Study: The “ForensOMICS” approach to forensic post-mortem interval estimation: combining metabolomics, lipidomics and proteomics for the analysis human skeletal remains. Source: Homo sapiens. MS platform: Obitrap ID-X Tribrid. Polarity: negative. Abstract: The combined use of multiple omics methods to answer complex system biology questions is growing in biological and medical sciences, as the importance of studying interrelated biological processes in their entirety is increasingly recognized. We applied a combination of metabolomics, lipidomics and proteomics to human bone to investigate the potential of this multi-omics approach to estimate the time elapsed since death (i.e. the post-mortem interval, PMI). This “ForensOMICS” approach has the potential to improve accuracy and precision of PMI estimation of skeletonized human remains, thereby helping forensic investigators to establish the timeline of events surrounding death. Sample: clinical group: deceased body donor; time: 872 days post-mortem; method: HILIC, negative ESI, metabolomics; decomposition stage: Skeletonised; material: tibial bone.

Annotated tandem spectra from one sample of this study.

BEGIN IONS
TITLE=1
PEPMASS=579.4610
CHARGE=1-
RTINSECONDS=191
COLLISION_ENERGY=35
113.096 2
171.102 9 C9H15O3-
181.122 2
185.118 2
197.117 2
201.112 3
211.133 6 C12H19O3-
267.232 53 C17H31O2-
281.211 3
281.247 7 C18H33O2-
293.211 12 C18H29O3-
297.205 11 C17H29O4-
311.221 100 C18H31O4-
318.063 2
329.232 4
561.486 3
579.460 47 C35H63O6- precursor
END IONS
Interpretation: Ion formula C35H63O6-; adduct and structure open. Likely class: Fatty Acyls. (p = 0.99)

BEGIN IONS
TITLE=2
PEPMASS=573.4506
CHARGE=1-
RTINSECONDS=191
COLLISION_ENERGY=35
84.934 2
113.096 2 C7H13O-
124.925 2
171.101 3 C9H15O3-
195.138 2 C12H19O2-
277.216 34 C18H29O2-
279.231 47 C18H31O2-
291.195 2 C18H27O3-
293.211 55 C18H29O3-
295.226 39 C18H31O3-
297.242 5 C18H33O3-
311.221 6 C18H31O4-
313.237 3 C18H33O4-
529.460 9 C35H61O3- loss of CO2
537.413 2
573.450 100 C36H61O5- precursor
END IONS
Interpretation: Ion formula C36H61O5-; adduct and structure open. Likely class: Fatty Acyls. (p = 1.00)

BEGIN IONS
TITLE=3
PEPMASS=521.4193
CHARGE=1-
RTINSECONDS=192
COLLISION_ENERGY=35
83.032 4
84.954 4
93.881 4
171.101 6 C9H15O3-
223.170 5 C14H23O2-
225.185 95 C14H25O2-
227.201 19 C14H27O2-
241.179 13 C14H25O3-
253.216 28 C16H29O2-
267.195 9 C16H27O3-
272.788 5
277.216 18 C18H29O2-
279.232 25 C18H31O2-
281.247 27 C18H33O2-
293.210 15 C18H29O3-
295.226 68 C18H31O3-
297.242 7 C18H33O3-
313.237 12 C18H33O4-
460.297 6
477.727 5
497.663 5
521.419 100 C32H57O5- precursor
END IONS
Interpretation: C32H57O5-; most likely C32H58O5 as [M-H]-. No structure assigned. Likely class: Fatty Acyls. (p = 0.95)

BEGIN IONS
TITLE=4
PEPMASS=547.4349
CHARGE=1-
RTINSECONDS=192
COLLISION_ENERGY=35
101.094 2
196.844 3
250.846 4
251.200 11 C16H27O2-
253.216 100 C16H29O2-
267.195 20 C16H27O3-
269.211 6 C16H29O3-
275.200 6 C18H27O2-
277.217 5 C18H29O2-
279.232 25 C18H31O2-
293.211 59 C18H29O3-
295.227 15 C18H31O3-
311.221 16 C18H31O4-
441.194 5
503.445 6 C33H59O3- loss of CO2
547.434 91 C34H59O5- precursor
END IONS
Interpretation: Ion formula C34H59O5-; adduct and structure open. Likely class: Fatty Acyls. (p = 0.98)

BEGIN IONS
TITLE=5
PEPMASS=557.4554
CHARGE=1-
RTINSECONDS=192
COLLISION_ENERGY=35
278.223 1
281.246 1 C18H33O2-
398.871 1
453.083 1
495.455 2 C35H59O- loss of CH2O3
539.445 6 C36H59O3- loss of H2O
557.455 100 C36H61O4- precursor
END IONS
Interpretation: C36H61O4-; most likely C36H62O4 as [M-H]-. No structure assigned. Likely class: Fatty Acyls. (p = 0.96)

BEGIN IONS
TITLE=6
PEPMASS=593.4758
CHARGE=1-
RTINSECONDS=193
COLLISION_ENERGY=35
139.112 7 C9H15O-
171.102 14 C9H15O3-
211.133 7 C12H19O3-
279.231 2
281.247 98 C18H33O2-
293.211 24 C18H29O3-
311.221 100 C18H31O4-
312.225 3
329.232 10 C18H33O5-
593.476 92 C36H65O6- precursor
END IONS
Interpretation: Ion formula C36H65O6-; adduct and structure open. Likely class: Fatty Acyls. (p = 1.00)

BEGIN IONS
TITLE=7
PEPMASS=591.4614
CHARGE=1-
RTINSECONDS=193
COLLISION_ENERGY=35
139.112 3
171.102 16 C9H15O3-
185.117 3
197.117 3
199.133 3
201.112 3
211.133 11 C12H19O3-
275.200 3
279.232 69 C18H31O2-
281.247 5 C18H33O2-
293.211 14 C18H29O3-
295.226 6 C18H31O3-
309.206 6 C18H29O4-
311.221 100 C18H31O4-
329.232 5 C18H33O5-
591.461 54 C36H63O6- precursor
END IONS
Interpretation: Ion formula C36H63O6-; adduct and structure open. Likely class: Fatty Acyls. (p = 1.00)

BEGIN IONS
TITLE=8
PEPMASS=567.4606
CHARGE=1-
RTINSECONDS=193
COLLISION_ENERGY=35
139.112 3
171.102 9 C9H15O3-
193.123 4
211.133 8 C12H19O3-
253.216 8 C16H29O2-
255.232 64 C16H31O2-
267.195 2
281.247 4
285.206 7 C16H29O4-
293.211 22 C18H29O3-
295.227 3
311.221 100 C18H31O4-
313.237 12 C18H33O4-
329.232 9 C18H33O5-
521.419 3
567.461 68 C34H63O6- precursor
END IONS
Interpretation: Ion formula C34H63O6-; adduct and structure open. Likely class: Fatty Acyls. (p = 0.99)

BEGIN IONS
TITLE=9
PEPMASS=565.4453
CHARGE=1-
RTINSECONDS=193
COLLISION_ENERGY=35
139.112 5 C9H15O-
171.102 29 C9H15O3-
183.102 2
185.117 3
197.117 3
201.112 5 C10H17O4-
211.133 3
253.216 73 C16H29O2-
275.200 5 C18H27O2-
279.232 3
281.247 10 C18H33O2-
283.190 15 C16H27O4-
285.205 4 C16H29O4-
293.211 11 C18H29O3-
309.206 3
311.221 100 C18H31O4-
329.232 7 C18H33O5-
565.444 62 C34H61O6- precursor
END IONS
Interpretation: Ion formula C34H61O6-; adduct and structure open. Likely class: Fatty Acyls. (p = 0.98)

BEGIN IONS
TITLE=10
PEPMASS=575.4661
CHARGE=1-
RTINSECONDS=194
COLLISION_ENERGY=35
155.107 1
171.102 4 C9H15O3-
183.102 3 C10H15O3-
183.138 4 C11H19O2-
185.118 2 C10H17O3-
195.138 5 C12H19O2-
235.169 1
275.200 2 C18H27O2-
277.216 19 C18H29O2-
279.232 15 C18H31O2-
281.247 3 C18H33O2-
293.211 5 C18H29O3-
294.214 1
295.226 41 C18H31O3-
297.242 39 C18H33O3-
299.258 4 C18H35O3-
531.476 10 C35H63O3- loss of CO2
557.456 2 C36H61O4- loss of H2O
575.465 100 C36H63O5- precursor
END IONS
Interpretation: Ion formula C36H63O5-; adduct and structure open. Likely class: Fatty Acyls. (p = 1.00)

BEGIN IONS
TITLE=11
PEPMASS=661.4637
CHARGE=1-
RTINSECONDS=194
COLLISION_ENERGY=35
139.112 8 C9H15O-
171.102 13 C9H15O3-
193.084 9 C9H14NaO3-
193.123 2
211.133 8 C12H19O3-
233.115 11 C12H18NaO3-
279.231 3
281.247 98
293.211 25
311.221 100
315.193 3
329.232 7
333.203 7
351.214 4
379.248 6
397.258 5
593.477 73
593.532 2
615.458 87 C36H64NaO6- loss of CH2O2
661.464 77 C37H66NaO8- precursor
END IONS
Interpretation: Ion formula C37H66NaO8-; adduct and structure open. Likely class: Fatty Acyls. Another ion of the same compound would help confirm this. (p = 0.98)

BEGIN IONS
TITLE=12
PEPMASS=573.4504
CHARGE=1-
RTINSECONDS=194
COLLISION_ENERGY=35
113.097 3
185.118 2
195.138 3
277.216 20 C18H29O2-
279.232 52 C18H31O2-
281.248 2
293.211 84 C18H29O3-
295.226 32 C18H31O3-
297.242 9 C18H33O3-
311.221 6 C18H31O4-
529.460 8 C35H61O3- loss of CO2
573.450 100 C36H61O5- precursor
END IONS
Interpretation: Ion formula C36H61O5-; adduct and structure open. Likely class: Fatty Acyls. (p = 1.00)

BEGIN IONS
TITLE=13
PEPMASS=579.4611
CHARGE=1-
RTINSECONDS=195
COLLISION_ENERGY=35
171.102 9 C9H15O3-
180.078 10
197.117 5 C11H17O3-
199.133 2
201.113 2
211.133 8 C12H19O3-
267.232 61 C17H31O2-
275.200 2
281.210 3
281.247 6 C18H33O2-
293.211 12 C18H29O3-
297.205 8 C17H29O4-
311.221 100 C18H31O4-
329.232 5 C18H33O5-
433.367 3
517.496 5
561.487 3
579.459 44 C35H63O6- precursor
END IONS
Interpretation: Ion formula C35H63O6-; adduct and structure open. Likely class: Fatty Acyls. (p = 0.99)

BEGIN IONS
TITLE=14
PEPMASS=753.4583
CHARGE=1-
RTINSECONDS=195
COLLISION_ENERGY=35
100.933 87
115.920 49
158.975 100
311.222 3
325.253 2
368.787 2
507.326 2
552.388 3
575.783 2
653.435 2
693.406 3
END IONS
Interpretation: No confident match or formula.

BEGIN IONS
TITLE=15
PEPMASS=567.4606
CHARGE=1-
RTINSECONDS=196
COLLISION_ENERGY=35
171.102 7 C9H15O3-
193.122 3
211.133 9 C12H19O3-
253.216 5 C16H29O2-
255.232 71 C16H31O2-
267.196 22 C16H27O3-
281.248 6 C18H33O2-
285.206 6 C16H29O4-
293.211 19 C18H29O3-
295.227 6 C18H31O3-
299.258 5 C18H35O3-
311.221 100 C18H31O4-
313.237 9 C18H33O4-
329.232 8 C18H33O5-
549.451 8 C34H61O5- loss of H2O
567.461 70 C34H63O6- precursor
END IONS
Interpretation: Ion formula C34H63O6-; adduct and structure open. (p = 0.97)

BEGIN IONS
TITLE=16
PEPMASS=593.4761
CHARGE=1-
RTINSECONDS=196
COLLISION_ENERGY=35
139.112 3
171.102 6 C9H15O3-
211.133 8 C12H19O3-
281.247 74 C18H33O2-
293.211 19 C18H29O3-
311.221 100 C18H31O4-
329.232 9 C18H33O5-
593.477 66 C36H65O6- precursor
END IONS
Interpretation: Ion formula C36H65O6-; adduct and structure open. Likely class: Fatty Acyls. (p = 1.00)

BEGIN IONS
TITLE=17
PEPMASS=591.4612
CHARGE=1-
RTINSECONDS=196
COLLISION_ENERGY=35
139.112 3
171.102 28 C9H15O3-
185.117 3
197.117 5 C11H17O3-
201.112 4 C10H17O4-
211.133 7 C12H19O3-
251.164 3
275.200 5 C18H27O2-
279.232 79 C18H31O2-
281.247 18 C18H33O2-
291.195 9 C18H27O3-
293.211 21 C18H29O3-
295.226 14 C18H31O3-
309.206 17 C18H29O4-
311.221 100 C18H31O4-
329.232 5 C18H33O5-
573.451 2
591.460 63 C36H63O6- precursor
END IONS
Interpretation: Ion formula C36H63O6-; adduct and structure open. Likely class: Fatty Acyls. (p = 1.00)

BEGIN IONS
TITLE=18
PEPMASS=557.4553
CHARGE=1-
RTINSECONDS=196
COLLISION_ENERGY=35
74.038 1
118.097 1
135.854 1
221.154 1 C14H21O2-
274.915 1
278.223 1
279.230 1 C18H31O2-
287.870 1
295.185 1
320.779 1
495.455 3 C35H59O- loss of CH2O3
539.445 7 C36H59O3- loss of H2O
557.455 100 C36H61O4- precursor
END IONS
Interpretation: Ion formula C36H61O4-; adduct and structure open. Likely class: Fatty Acyls. (p = 1.00)

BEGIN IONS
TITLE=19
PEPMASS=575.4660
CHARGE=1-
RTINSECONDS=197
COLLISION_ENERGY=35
155.107 1
171.102 4 C9H15O3-
183.102 2 C10H15O3-
183.138 3 C11H19O2-
185.117 1
195.138 5 C12H19O2-
235.170 1
275.200 3 C18H27O2-
277.216 20 C18H29O2-
279.232 15 C18H31O2-
281.247 3 C18H33O2-
293.211 7 C18H29O3-
294.214 1
295.226 39 C18H31O3-
297.242 45 C18H33O3-
299.257 4 C18H35O3-
531.476 8 C35H63O3- loss of CO2
557.454 3 C36H61O4- loss of H2O
575.465 100 C36H63O5- precursor
END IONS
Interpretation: Ion formula C36H63O5-; adduct and structure open. Likely class: Fatty Acyls. (p = 1.00)

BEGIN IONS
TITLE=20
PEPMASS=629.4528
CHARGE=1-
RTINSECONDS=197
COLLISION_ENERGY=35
171.102 4
211.133 5 C12H19O3-
212.136 3
281.247 28 C18H33O2-
282.250 28
293.211 8 C18H29O3-
294.214 7
311.221 41 C18H31O4-
312.224 42
329.232 2
330.235 2
592.464 4
594.479 100
END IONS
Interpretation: C36H66ClO6-; most likely C36H66O6 as [M+Cl]-. No structure assigned. Likely class: Fatty Acyls. Another ion of the same compound would help confirm this. (p = 0.92)

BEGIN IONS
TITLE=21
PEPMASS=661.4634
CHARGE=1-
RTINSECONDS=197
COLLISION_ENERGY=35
139.112 6 C9H15O-
171.102 8 C9H15O3-
193.084 4
211.133 8
212.136 3
215.104 3
233.115 8 C12H18NaO3-
234.119 4
281.247 58
282.251 51
293.211 15
294.214 12
311.221 55
312.225 50
329.231 4
330.235 3
333.204 4
398.261 3
594.480 58
615.458 4 C36H64NaO6- loss of CH2O2
616.462 100
END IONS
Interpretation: Ion formula C37H66NaO8-; adduct and structure open. Likely class: Fatty Acyls. Another ion of the same compound would help confirm this. (p = 0.98)

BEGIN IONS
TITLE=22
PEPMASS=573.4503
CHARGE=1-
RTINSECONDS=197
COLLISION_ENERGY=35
185.118 2
269.211 2
275.200 4 C18H27O2-
277.216 19 C18H29O2-
279.232 64 C18H31O2-
291.195 4 C18H27O3-
293.211 79 C18H29O3-
295.226 36 C18H31O3-
297.242 6 C18H33O3-
311.221 11 C18H31O4-
529.460 6 C35H61O3- loss of CO2
573.450 100 C36H61O5- precursor
END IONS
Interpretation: Ion formula C36H61O5-; adduct and structure open. Likely class: Fatty Acyls. (p = 1.00)

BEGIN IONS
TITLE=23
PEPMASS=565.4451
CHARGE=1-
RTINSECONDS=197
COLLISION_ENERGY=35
139.112 4
157.086 5 C8H13O3-
171.102 24 C9H15O3-
201.112 4 C10H17O4-
211.133 5 C12H19O3-
225.185 18 C14H25O2-
253.216 69 C16H29O2-
255.232 10 C16H31O2-
265.179 8 C16H25O3-
275.200 6 C18H27O2-
279.232 6 C18H31O2-
281.247 45 C18H33O2-
283.190 70 C16H27O4-
285.206 12 C16H29O4-
291.196 5 C18H27O3-
293.211 15 C18H29O3-
309.206 19 C18H29O4-
311.221 100 C18H31O4-
311.242 6
329.232 7 C18H33O5-
519.404 15 C32H55O5- loss of C2H6O
565.445 87 C34H61O6- precursor
END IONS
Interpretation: Ion formula C34H61O6-; adduct and structure open. Likely class: Fatty Acyls. (p = 0.98)

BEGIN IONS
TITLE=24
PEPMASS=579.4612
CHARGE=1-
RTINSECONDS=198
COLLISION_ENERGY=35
139.113 3
171.102 19 C9H15O3-
180.079 5
197.117 3
201.112 3
211.133 5 C12H19O3-
267.232 69 C17H31O2-
275.201 2
281.248 7 C18H33O2-
293.211 14 C18H29O3-
297.205 8 C17H29O4-
311.222 100 C18H31O4-
329.232 4 C18H33O5-
517.496 5
561.486 6
579.459 39 C35H63O6- precursor
END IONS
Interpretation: Ion formula C35H63O6-; adduct and structure open. Likely class: Fatty Acyls. (p = 0.99)

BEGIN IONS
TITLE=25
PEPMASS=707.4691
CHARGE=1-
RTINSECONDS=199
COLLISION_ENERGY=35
110.976 8
112.916 6
112.986 100 C2F3O2-
130.837 6
137.113 5 C7H15F2-
148.122 6
223.879 6
379.199 7
495.428 6
508.990 6
532.161 6
615.450 9
684.894 6
END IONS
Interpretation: Ion formula C38H66F3O8-; adduct and structure open. Likely class: Fatty Acyls. Another ion of the same compound would help confirm this. (p = 0.98)
